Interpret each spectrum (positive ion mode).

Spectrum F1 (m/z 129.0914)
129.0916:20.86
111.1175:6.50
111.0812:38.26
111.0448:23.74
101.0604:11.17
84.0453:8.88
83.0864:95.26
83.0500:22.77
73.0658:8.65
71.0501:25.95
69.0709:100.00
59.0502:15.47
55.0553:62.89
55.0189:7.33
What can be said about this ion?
C7H13O2+; most likely C7H12O2 as [M+H]+. No structure assigned. (p = 0.90). Observed at 14.2 min.
Assigned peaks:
  129.0916 = precursor
  111.0812 = C7H11O+ (H2O lost)
  101.0604 = C5H9O2+ (C2H4 lost)
  83.0864 = C6H11+ (CH2O2 lost)
  83.0500 = C5H7O+ (C2H6O lost)
  73.0658 = C4H9O+ (C3H4O lost)
  71.0501 = C4H7O+ (C3H6O lost)
  69.0709 = C5H9+ (C2H4O2 lost)
  59.0502 = C3H7O+ (C4H6O lost)
  55.0553 = C4H7+ (C3H6O2 lost)
  55.0189 = C3H3O+ (C4H10O lost)

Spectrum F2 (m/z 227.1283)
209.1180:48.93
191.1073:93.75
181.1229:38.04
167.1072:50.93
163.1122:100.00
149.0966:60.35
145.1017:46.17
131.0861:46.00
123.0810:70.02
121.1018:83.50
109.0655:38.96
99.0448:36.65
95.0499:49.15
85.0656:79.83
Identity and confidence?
The ion is C12H19O4+. (p = 1.00). Observed at 14.3 min.
Assigned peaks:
  209.1180 = C12H17O3+ (H2O lost)
  191.1073 = C12H15O2+ (2 H2O lost)
  181.1229 = C11H17O2+ (CH2O2 lost)
  167.1072 = C10H15O2+ (C2H4O2 lost)
  163.1122 = C11H15O+ (CH2O2 + H2O lost)
  149.0966 = C10H13O+ (C2H6O3 lost)
  145.1017 = C11H13+ (CH6O4 lost)
  131.0861 = C10H11+ (C2H8O4 lost)
  123.0810 = C8H11O+
  121.1018 = C9H13+
  109.0655 = C7H9O+
  99.0448 = C5H7O2+
  95.0499 = C6H7O+
  85.0656 = C5H9O+

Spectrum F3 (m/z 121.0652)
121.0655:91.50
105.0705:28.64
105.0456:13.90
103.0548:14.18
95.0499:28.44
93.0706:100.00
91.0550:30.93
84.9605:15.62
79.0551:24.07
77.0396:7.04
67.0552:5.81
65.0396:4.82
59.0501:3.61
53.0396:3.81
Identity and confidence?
The ion is C8H9O+. Class: Benzene and substituted derivatives. (p = 1.00). Observed at 14.1 min.
Assigned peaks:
  121.0655 = precursor
  103.0548 = C8H7+ (H2O lost)
  95.0499 = C6H7O+ (C2H2 lost)
  93.0706 = C7H9+ (CO lost)
  91.0550 = C7H7+ (CH2O lost)
  79.0551 = C6H7+ (C2H2O lost)
  77.0396 = C6H5+ (C2H4O lost)
  67.0552 = C5H7+ (C3H2O lost)
  65.0396 = C5H5+ (C3H4O lost)

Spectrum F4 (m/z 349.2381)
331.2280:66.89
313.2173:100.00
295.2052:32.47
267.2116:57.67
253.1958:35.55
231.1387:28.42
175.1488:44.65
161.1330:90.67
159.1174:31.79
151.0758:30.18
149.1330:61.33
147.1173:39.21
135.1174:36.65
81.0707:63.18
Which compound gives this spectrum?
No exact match. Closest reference: aphidicolin, CC1(CO)C(O)CCC2(C)C1CCC1CC3CC12CCC3(O)CO ([M+H-H2O]+ 321.2424), shifted by +27.9949 (+CO). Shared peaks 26, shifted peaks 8. That gives C21H33O4+. The link is tentative. Observed at 14.1 min.
Assigned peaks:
  331.2280 = C21H31O3+ (H2O lost)
  313.2173 = C21H29O2+ (2 H2O lost)
  267.2116 = C20H27+ (CH6O4 lost)
  231.1387 = C15H19O2+
  175.1488 = C13H19+
  161.1330 = C12H17+
  159.1174 = C12H15+
  149.1330 = C11H17+
  147.1173 = C11H15+
  135.1174 = C10H15+
  81.0707 = C6H9+

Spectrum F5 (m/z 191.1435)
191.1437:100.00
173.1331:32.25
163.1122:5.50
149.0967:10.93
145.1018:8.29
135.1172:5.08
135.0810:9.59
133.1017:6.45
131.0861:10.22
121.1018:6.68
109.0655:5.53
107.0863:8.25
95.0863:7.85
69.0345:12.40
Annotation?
The ion is C13H19O+. (p = 1.00). Observed at 14.2 min.
Assigned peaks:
  191.1437 = precursor
  173.1331 = C13H17+ (H2O lost)
  163.1122 = C11H15O+ (C2H4 lost)
  149.0967 = C10H13O+ (C3H6 lost)
  145.1018 = C11H13+ (C2H6O lost)
  135.1172 = C10H15+ (C3H4O lost)
  135.0810 = C9H11O+ (C4H8 lost)
  133.1017 = C10H13+ (C3H6O lost)
  131.0861 = C10H11+ (C3H8O lost)
  121.1018 = C9H13+ (C4H6O lost)
  109.0655 = C7H9O+ (C6H10 lost)
  107.0863 = C8H11+ (C5H8O lost)
  95.0863 = C7H11+ (C6H8O lost)
  69.0345 = C4H5O+

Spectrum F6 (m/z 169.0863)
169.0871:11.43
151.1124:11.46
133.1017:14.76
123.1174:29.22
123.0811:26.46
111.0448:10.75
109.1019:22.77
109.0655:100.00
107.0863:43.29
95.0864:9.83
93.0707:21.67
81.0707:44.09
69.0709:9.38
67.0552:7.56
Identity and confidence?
The ion is C9H13O3+. (p = 0.99). Observed at 14.2 min.
Assigned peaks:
  169.0871 = precursor
  123.0811 = C8H11O+ (CH2O2 lost)
  111.0448 = C6H7O2+ (C3H6O lost)
  109.0655 = C7H9O+ (C2H4O2 lost)
  107.0863 = C8H11+ (CH2O3 lost)
  95.0864 = C7H11+ (C2H2O3 lost)
  93.0707 = C7H9+ (C2H4O3 lost)
  81.0707 = C6H9+ (C3H4O3 lost)
  69.0709 = C5H9+
  67.0552 = C5H7+

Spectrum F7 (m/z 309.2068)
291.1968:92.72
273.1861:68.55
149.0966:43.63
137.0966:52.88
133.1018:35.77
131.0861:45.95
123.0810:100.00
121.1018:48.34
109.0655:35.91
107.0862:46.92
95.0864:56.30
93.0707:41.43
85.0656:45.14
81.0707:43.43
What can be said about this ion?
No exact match. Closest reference: FA 18:2;O3 ([M+H-2H2O]+ 293.2111), shifted by +15.9949 (+O). 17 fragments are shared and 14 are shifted. Ion formula C18H29O4+. The link is tentative. Observed at 14.3 min.
Assigned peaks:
  291.1968 = C18H27O3+ (H2O lost)
  273.1861 = C18H25O2+ (2 H2O lost)
  149.0966 = C10H13O+
  137.0966 = C9H13O+
  133.1018 = C10H13+
  131.0861 = C10H11+
  123.0810 = C8H11O+
  121.1018 = C9H13+
  109.0655 = C7H9O+
  107.0862 = C8H11+
  95.0864 = C7H11+
  93.0707 = C7H9+
  85.0656 = C5H9O+
  81.0707 = C6H9+

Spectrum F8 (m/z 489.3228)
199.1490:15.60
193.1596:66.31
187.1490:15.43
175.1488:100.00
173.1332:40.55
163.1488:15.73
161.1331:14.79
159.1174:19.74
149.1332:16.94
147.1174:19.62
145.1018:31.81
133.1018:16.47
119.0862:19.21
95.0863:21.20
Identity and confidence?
The ion is C29H45O6+. (p = 0.96). Observed at 14.2 min.
Assigned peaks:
  199.1490 = C15H19+
  193.1596 = C13H21O+
  187.1490 = C14H19+
  175.1488 = C13H19+
  173.1332 = C13H17+
  163.1488 = C12H19+
  161.1331 = C12H17+
  159.1174 = C12H15+
  149.1332 = C11H17+
  147.1174 = C11H15+
  145.1018 = C11H13+
  133.1018 = C10H13+
  119.0862 = C9H11+
  95.0863 = C7H11+
Ranked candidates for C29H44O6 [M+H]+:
  0.11 CC1(C)CCC2(C(=O)O)CCC3=C(CCC4C3(C)CCC3C4(C)CC(O)C(O)C3(C)C(=O)O)C2C1
  0.89 not listed

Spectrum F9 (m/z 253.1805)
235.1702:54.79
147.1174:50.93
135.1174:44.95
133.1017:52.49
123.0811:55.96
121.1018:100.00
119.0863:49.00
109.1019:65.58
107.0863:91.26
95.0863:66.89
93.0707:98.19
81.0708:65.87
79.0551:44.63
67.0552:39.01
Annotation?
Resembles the [M+H-H2O]+ spectrum of 5-hydroxyculmorin (CC1(C)C(O)CCC2(C)C3C(O)CC2(C)C(O)C31, m/z 237.1849); the precursor differs by +O. 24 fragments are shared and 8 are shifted. That gives C15H25O3+. The link is tentative. Observed at 14.2 min.
Assigned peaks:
  235.1702 = C15H23O2+ (H2O lost)
  147.1174 = C11H15+
  135.1174 = C10H15+
  133.1017 = C10H13+
  123.0811 = C8H11O+
  121.1018 = C9H13+
  119.0863 = C9H11+
  109.1019 = C8H13+
  107.0863 = C8H11+
  95.0863 = C7H11+
  93.0707 = C7H9+
  81.0708 = C6H9+
  79.0551 = C6H7+
  67.0552 = C5H7+

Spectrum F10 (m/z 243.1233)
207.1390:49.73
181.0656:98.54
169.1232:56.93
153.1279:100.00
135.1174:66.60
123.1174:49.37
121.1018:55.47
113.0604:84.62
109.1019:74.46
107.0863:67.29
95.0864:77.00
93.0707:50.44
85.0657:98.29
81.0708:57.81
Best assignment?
The ion is C12H19O5+. (p = 0.98). Observed at 14.2 min.
Assigned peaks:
  169.1232 = C10H17O2+ (C2H2O3 lost)
  153.1279 = C10H17O+ (C2H2O4 lost)
  135.1174 = C10H15+
  123.1174 = C9H15+
  121.1018 = C9H13+
  113.0604 = C6H9O2+
  109.1019 = C8H13+
  107.0863 = C8H11+
  95.0864 = C7H11+
  93.0707 = C7H9+
  85.0657 = C5H9O+
  81.0708 = C6H9+

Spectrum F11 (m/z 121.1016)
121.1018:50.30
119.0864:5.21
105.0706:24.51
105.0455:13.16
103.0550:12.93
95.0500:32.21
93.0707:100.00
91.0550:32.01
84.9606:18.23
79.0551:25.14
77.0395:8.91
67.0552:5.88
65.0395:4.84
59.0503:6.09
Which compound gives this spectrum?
The ion is C9H13+. (p = 1.00). Observed at 14.1 min.
Assigned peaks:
  121.1018 = precursor
  105.0706 = C8H9+ (CH4 lost)
  93.0707 = C7H9+ (C2H4 lost)
  91.0550 = C7H7+ (C2H6 lost)
  79.0551 = C6H7+ (C3H6 lost)
  77.0395 = C6H5+ (C3H8 lost)
  67.0552 = C5H7+ (C4H6 lost)
  65.0395 = C5H5+ (C4H8 lost)
Ranked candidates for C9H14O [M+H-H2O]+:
  0.06 2-methylocta-3,5,7-trien-2-ol, C=CC=CC=CC(C)(C)O
  0.06 nona-3,5,7-trien-2-ol, CC=CC=CC=CC(C)O
  0.04 2,6-dimethylhept-5-en-3-yn-2-ol, CC(C)=CC#CC(C)(C)O
  0.84 not listed

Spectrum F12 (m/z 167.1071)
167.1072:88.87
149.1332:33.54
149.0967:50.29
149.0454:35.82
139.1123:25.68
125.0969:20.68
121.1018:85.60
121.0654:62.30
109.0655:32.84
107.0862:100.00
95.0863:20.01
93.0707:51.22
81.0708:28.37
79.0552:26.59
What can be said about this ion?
The ion is C10H15O2+. (p = 1.00). Observed at 14.2 min.
Assigned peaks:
  167.1072 = precursor
  149.0967 = C10H13O+ (H2O lost)
  139.1123 = C9H15O+ (CO lost)
  125.0969 = C8H13O+ (C2H2O lost)
  121.1018 = C9H13+ (CH2O2 lost)
  121.0654 = C8H9O+ (C2H6O lost)
  109.0655 = C7H9O+ (C3H6O lost)
  107.0862 = C8H11+ (C2H4O2 lost)
  95.0863 = C7H11+ (C3H4O2 lost)
  93.0707 = C7H9+ (C3H6O2 lost)
  81.0708 = C6H9+ (C4H6O2 lost)
  79.0552 = C6H7+ (C4H8O2 lost)

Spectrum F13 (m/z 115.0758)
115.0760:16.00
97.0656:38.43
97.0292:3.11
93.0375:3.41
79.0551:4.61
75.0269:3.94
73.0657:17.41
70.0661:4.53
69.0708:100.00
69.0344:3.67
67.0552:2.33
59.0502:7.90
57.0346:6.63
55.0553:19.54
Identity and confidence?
The ion is C6H11O2+. (p = 1.00). Observed at 14.1 min.
Assigned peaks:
  115.0760 = precursor
  97.0656 = C6H9O+ (H2O lost)
  79.0551 = C6H7+ (2 H2O lost)
  73.0657 = C4H9O+ (C2H2O lost)
  69.0708 = C5H9+ (CH2O2 lost)
  59.0502 = C3H7O+ (C3H4O lost)
  57.0346 = C3H5O+ (C3H6O lost)
  55.0553 = C4H7+ (C2H4O2 lost)

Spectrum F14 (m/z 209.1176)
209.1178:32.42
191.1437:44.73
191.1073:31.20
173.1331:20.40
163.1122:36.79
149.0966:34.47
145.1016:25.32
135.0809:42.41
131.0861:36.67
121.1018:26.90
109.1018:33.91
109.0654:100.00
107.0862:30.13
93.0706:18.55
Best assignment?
The ion is C12H17O3+. (p = 0.99). Observed at 14.1 min.
Assigned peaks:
  209.1178 = precursor
  191.1073 = C12H15O2+ (H2O lost)
  163.1122 = C11H15O+ (CH2O2 lost)
  149.0966 = C10H13O+ (C2H4O2 lost)
  145.1016 = C11H13+ (CH2O2 + H2O lost)
  135.0809 = C9H11O+ (C3H6O2 lost)
  131.0861 = C10H11+ (C2H6O3 lost)
  121.1018 = C9H13+ (C3H4O3 lost)
  109.1018 = C8H13+
  109.0654 = C7H9O+
  107.0862 = C8H11+
  93.0706 = C7H9+

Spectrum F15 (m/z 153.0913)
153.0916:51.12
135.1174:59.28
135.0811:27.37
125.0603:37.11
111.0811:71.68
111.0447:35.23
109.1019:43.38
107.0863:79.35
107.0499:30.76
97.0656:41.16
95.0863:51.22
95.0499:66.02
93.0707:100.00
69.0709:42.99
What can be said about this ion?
The ion is C9H13O2+. (p = 1.00). Observed at 14.1 min.
Assigned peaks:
  153.0916 = precursor
  135.0811 = C9H11O+ (H2O lost)
  125.0603 = C7H9O2+ (C2H4 lost)
  111.0811 = C7H11O+ (C2H2O lost)
  111.0447 = C6H7O2+ (C3H6 lost)
  109.1019 = C8H13+ (CO2 lost)
  107.0863 = C8H11+ (CH2O2 lost)
  107.0499 = C7H7O+ (C2H6O lost)
  97.0656 = C6H9O+ (C3H4O lost)
  95.0863 = C7H11+ (C2H2O2 lost)
  95.0499 = C6H7O+ (C3H6O lost)
  93.0707 = C7H9+ (C2H4O2 lost)
  69.0709 = C5H9+ (C4H4O2 lost)

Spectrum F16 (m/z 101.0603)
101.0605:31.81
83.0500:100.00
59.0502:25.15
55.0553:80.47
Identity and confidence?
The ion is C5H9O2+. (p = 1.00). Observed at 14.2 min.
Assigned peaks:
  101.0605 = precursor
  83.0500 = C5H7O+ (H2O lost)
  59.0502 = C3H7O+ (C2H2O lost)
  55.0553 = C4H7+ (CH2O2 lost)

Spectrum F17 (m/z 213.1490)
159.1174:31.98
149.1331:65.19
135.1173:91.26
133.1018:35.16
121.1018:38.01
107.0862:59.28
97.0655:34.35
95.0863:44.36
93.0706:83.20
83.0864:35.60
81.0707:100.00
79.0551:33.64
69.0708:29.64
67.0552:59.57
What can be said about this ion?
The ion is C12H21O3+. (p = 1.00). Observed at 14.2 min.
Assigned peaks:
  159.1174 = C12H15+ (3 H2O lost)
  149.1331 = C11H17+ (CH2O2 + H2O lost)
  135.1173 = C10H15+ (C2H6O3 lost)
  133.1018 = C10H13+ (C2H8O3 lost)
  121.1018 = C9H13+ (C3H8O3 lost)
  107.0862 = C8H11+
  97.0655 = C6H9O+
  95.0863 = C7H11+
  93.0706 = C7H9+
  83.0864 = C6H11+
  81.0707 = C6H9+
  79.0551 = C6H7+
  69.0708 = C5H9+
  67.0552 = C5H7+

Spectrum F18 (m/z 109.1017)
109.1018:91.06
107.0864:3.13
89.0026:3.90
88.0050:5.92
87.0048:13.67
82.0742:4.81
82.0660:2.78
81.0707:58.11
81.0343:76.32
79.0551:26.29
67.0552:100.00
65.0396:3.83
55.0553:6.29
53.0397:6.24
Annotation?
The ion is C8H13+. (p = 0.97). Observed at 14.3 min.
Assigned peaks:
  109.1018 = precursor
  81.0707 = C6H9+ (C2H4 lost)
  79.0551 = C6H7+ (C2H6 lost)
  67.0552 = C5H7+ (C3H6 lost)
  55.0553 = C4H7+ (C4H6 lost)
  53.0397 = C4H5+ (C4H8 lost)

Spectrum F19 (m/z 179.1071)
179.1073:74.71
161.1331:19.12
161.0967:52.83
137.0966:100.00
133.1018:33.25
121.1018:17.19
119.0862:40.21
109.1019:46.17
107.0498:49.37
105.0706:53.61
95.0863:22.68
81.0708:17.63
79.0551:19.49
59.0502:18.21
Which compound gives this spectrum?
The ion is C11H15O2+. Class: Organooxygen compounds. (p = 1.00). Observed at 14.1 min.
Assigned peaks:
  179.1073 = precursor
  161.0967 = C11H13O+ (H2O lost)
  137.0966 = C9H13O+ (C2H2O lost)
  133.1018 = C10H13+ (CH2O2 lost)
  121.1018 = C9H13+ (C2H2O2 lost)
  119.0862 = C9H11+ (C2H4O2 lost)
  109.1019 = C8H13+ (C3H2O2 lost)
  107.0498 = C7H7O+ (C4H8O lost)
  105.0706 = C8H9+ (C3H6O2 lost)
  95.0863 = C7H11+ (C4H4O2 lost)
  81.0708 = C6H9+ (C5H6O2 lost)
  79.0551 = C6H7+
  59.0502 = C3H7O+

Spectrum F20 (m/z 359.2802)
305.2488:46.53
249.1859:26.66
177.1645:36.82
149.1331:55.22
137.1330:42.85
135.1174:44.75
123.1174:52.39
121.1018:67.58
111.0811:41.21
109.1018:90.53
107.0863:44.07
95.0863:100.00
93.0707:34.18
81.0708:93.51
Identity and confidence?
C20H39O5+; most likely C20H38O5 as [M+H]+. No structure assigned. (p = 0.95). Observed at 14.2 min.
Assigned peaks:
  305.2488 = C20H33O2+ (3 H2O lost)
  177.1645 = C13H21+
  149.1331 = C11H17+
  137.1330 = C10H17+
  135.1174 = C10H15+
  123.1174 = C9H15+
  121.1018 = C9H13+
  111.0811 = C7H11O+
  109.1018 = C8H13+
  107.0863 = C8H11+
  95.0863 = C7H11+
  93.0707 = C7H9+
  81.0708 = C6H9+

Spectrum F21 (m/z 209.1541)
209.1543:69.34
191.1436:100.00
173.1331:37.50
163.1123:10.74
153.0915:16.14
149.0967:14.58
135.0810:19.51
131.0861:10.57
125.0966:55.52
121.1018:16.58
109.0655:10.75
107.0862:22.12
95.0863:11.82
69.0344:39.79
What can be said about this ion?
The ion is C13H21O2+. (p = 1.00). Observed at 14.2 min.
Assigned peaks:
  209.1543 = precursor
  191.1436 = C13H19O+ (H2O lost)
  173.1331 = C13H17+ (2 H2O lost)
  163.1123 = C11H15O+ (C2H6O lost)
  153.0915 = C9H13O2+ (C4H8 lost)
  149.0967 = C10H13O+ (C3H8O lost)
  135.0810 = C9H11O+ (C4H10O lost)
  131.0861 = C10H11+ (C3H10O2 lost)
  125.0966 = C8H13O+ (C5H8O lost)
  121.1018 = C9H13+ (C4H8O2 lost)
  109.0655 = C7H9O+
  107.0862 = C8H11+
  95.0863 = C7H11+
  69.0344 = C4H5O+

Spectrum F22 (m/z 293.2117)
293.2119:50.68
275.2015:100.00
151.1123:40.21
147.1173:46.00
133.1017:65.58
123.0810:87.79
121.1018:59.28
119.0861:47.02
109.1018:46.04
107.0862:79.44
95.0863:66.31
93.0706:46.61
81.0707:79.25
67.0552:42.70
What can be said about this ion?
The ion is C18H29O3+. Class: Fatty Acyls. (p = 1.00). Observed at 14.2 min.
Assigned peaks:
  293.2119 = precursor
  275.2015 = C18H27O2+ (H2O lost)
  151.1123 = C10H15O+
  147.1173 = C11H15+
  133.1017 = C10H13+
  123.0810 = C8H11O+
  121.1018 = C9H13+
  119.0861 = C9H11+
  109.1018 = C8H13+
  107.0862 = C8H11+
  95.0863 = C7H11+
  93.0706 = C7H9+
  81.0707 = C6H9+
  67.0552 = C5H7+

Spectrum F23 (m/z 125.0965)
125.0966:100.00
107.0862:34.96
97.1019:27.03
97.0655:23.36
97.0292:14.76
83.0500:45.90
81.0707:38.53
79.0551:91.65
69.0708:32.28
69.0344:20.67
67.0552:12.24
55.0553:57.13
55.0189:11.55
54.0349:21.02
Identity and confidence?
The ion is C8H13O+. (p = 0.99). Observed at 14.1 min.
Assigned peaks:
  125.0966 = precursor
  107.0862 = C8H11+ (H2O lost)
  97.1019 = C7H13+ (CO lost)
  97.0655 = C6H9O+ (C2H4 lost)
  83.0500 = C5H7O+ (C3H6 lost)
  81.0707 = C6H9+ (C2H4O lost)
  79.0551 = C6H7+ (C2H6O lost)
  69.0708 = C5H9+ (C3H4O lost)
  69.0344 = C4H5O+ (C4H8 lost)
  67.0552 = C5H7+ (C3H6O lost)
  55.0553 = C4H7+ (C4H6O lost)
  55.0189 = C3H3O+ (C5H10 lost)

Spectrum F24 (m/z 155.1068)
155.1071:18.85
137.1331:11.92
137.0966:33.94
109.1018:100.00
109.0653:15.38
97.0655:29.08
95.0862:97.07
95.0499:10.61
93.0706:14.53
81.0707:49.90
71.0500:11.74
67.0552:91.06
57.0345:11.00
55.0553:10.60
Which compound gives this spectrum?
The ion is C9H15O2+. (p = 1.00). Observed at 14.1 min.
Assigned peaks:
  155.1071 = precursor
  137.0966 = C9H13O+ (H2O lost)
  109.1018 = C8H13+ (CH2O2 lost)
  109.0653 = C7H9O+ (C2H6O lost)
  97.0655 = C6H9O+ (C3H6O lost)
  95.0862 = C7H11+ (C2H4O2 lost)
  95.0499 = C6H7O+ (C3H8O lost)
  93.0706 = C7H9+ (C2H6O2 lost)
  81.0707 = C6H9+ (C3H6O2 lost)
  71.0500 = C4H7O+ (C5H8O lost)
  67.0552 = C5H7+ (C4H8O2 lost)
  57.0345 = C3H5O+ (C6H10O lost)
  55.0553 = C4H7+

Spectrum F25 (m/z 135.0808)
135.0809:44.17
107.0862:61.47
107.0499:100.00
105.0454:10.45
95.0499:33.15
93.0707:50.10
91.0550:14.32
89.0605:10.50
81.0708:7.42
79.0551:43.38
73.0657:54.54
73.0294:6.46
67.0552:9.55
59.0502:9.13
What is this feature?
The ion is C9H11O+. (p = 1.00). Observed at 14.2 min.
Assigned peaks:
  135.0809 = precursor
  107.0862 = C8H11+ (CO lost)
  107.0499 = C7H7O+ (C2H4 lost)
  95.0499 = C6H7O+ (C3H4 lost)
  93.0707 = C7H9+ (C2H2O lost)
  91.0550 = C7H7+ (C2H4O lost)
  81.0708 = C6H9+ (C3H2O lost)
  79.0551 = C6H7+ (C3H4O lost)
  67.0552 = C5H7+ (C4H4O lost)
  59.0502 = C3H7O+ (C6H4 lost)

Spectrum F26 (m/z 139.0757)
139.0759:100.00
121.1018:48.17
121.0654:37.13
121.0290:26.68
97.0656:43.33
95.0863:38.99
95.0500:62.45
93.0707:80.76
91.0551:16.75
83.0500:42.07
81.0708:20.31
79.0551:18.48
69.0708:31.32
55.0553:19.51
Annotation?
C8H11O2+; most likely C8H10O2 as [M+H]+. No structure assigned. (p = 0.96). Observed at 14.2 min.
Assigned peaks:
  139.0759 = precursor
  121.0654 = C8H9O+ (H2O lost)
  97.0656 = C6H9O+ (C2H2O lost)
  95.0863 = C7H11+ (CO2 lost)
  95.0500 = C6H7O+ (C2H4O lost)
  93.0707 = C7H9+ (CH2O2 lost)
  91.0551 = C7H7+ (CH4O2 lost)
  83.0500 = C5H7O+ (C3H4O lost)
  81.0708 = C6H9+ (C2H2O2 lost)
  79.0551 = C6H7+ (C2H4O2 lost)
  69.0708 = C5H9+ (C3H2O2 lost)
  55.0553 = C4H7+ (C4H4O2 lost)

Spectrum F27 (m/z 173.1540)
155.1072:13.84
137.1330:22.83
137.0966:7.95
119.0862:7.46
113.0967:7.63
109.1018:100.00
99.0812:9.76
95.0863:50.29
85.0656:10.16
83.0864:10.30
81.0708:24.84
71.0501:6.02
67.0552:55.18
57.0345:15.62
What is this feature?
C10H21O2+; most likely C10H20O2 as [M+H]+. No structure assigned. (p = 0.88). Observed at 14.2 min.
Assigned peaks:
  137.1330 = C10H17+ (2 H2O lost)
  113.0967 = C7H13O+ (C3H8O lost)
  109.1018 = C8H13+ (C2H8O2 lost)
  99.0812 = C6H11O+ (C4H10O lost)
  95.0863 = C7H11+ (C3H10O2 lost)
  85.0656 = C5H9O+ (C5H12O lost)
  83.0864 = C6H11+ (C4H10O2 lost)
  81.0708 = C6H9+ (C4H12O2 lost)
  71.0501 = C4H7O+
  67.0552 = C5H7+
  57.0345 = C3H5O+

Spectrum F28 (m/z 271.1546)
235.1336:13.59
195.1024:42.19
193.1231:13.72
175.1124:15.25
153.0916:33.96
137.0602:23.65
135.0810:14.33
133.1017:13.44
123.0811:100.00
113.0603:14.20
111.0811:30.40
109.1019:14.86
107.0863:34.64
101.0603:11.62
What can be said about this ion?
The ion is C14H23O5+. (p = 0.93). Observed at 14.1 min.
Assigned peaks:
  235.1336 = C14H19O3+ (2 H2O lost)
  195.1024 = C11H15O3+ (C3H8O2 lost)
  193.1231 = C12H17O2+ (C2H6O3 lost)
  175.1124 = C12H15O+ (C2H8O4 lost)
  153.0916 = C9H13O2+
  137.0602 = C8H9O2+
  135.0810 = C9H11O+
  133.1017 = C10H13+
  123.0811 = C8H11O+
  113.0603 = C6H9O2+
  111.0811 = C7H11O+
  109.1019 = C8H13+
  107.0863 = C8H11+
  101.0603 = C5H9O2+

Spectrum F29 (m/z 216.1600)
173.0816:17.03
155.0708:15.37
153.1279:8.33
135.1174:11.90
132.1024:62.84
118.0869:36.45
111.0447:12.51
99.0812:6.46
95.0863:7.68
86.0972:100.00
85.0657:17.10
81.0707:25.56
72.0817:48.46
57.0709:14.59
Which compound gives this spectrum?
C11H22NO3+; most likely C11H21NO3 as [M+H]+. No structure assigned. Class: Carboxylic acids and derivatives. (p = 0.99). Observed at 14.2 min.
Assigned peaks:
  153.1279 = C10H17O+ (CH5NO2 lost)
  135.1174 = C10H15+ (CH7NO3 lost)
  132.1024 = C6H14NO2+ (C5H8O lost)
  118.0869 = C5H12NO2+ (C6H10O lost)
  111.0447 = C6H7O2+
  99.0812 = C6H11O+
  95.0863 = C7H11+
  86.0972 = C5H12N+
  85.0657 = C5H9O+
  81.0707 = C6H9+
  72.0817 = C4H10N+
  57.0709 = C4H9+

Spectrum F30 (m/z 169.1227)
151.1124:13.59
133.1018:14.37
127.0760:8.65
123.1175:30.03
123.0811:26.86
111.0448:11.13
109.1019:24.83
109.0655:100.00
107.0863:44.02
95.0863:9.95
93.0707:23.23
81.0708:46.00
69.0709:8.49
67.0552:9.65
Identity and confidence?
The ion is C10H17O2+. (p = 1.00). Observed at 14.2 min.
Assigned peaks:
  151.1124 = C10H15O+ (H2O lost)
  133.1018 = C10H13+ (2 H2O lost)
  127.0760 = C7H11O2+ (C3H6 lost)
  123.1175 = C9H15+ (CH2O2 lost)
  123.0811 = C8H11O+ (C2H6O lost)
  111.0448 = C6H7O2+ (C4H10 lost)
  109.1019 = C8H13+ (C2H4O2 lost)
  109.0655 = C7H9O+ (C3H8O lost)
  107.0863 = C8H11+ (C2H6O2 lost)
  95.0863 = C7H11+ (C3H6O2 lost)
  93.0707 = C7H9+ (C3H8O2 lost)
  81.0708 = C6H9+ (C4H8O2 lost)
  69.0709 = C5H9+
  67.0552 = C5H7+

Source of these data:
Organism or sample type: Mus musculus
Instrument: Q-Exactive
Study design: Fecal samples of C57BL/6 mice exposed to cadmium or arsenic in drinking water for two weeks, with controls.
Sample metadata: method: nanoLC Q-Exactive positive DDA; material: feces; medium: drinking water; time: 2 weeks exposure; strain: C57BL/6
Title: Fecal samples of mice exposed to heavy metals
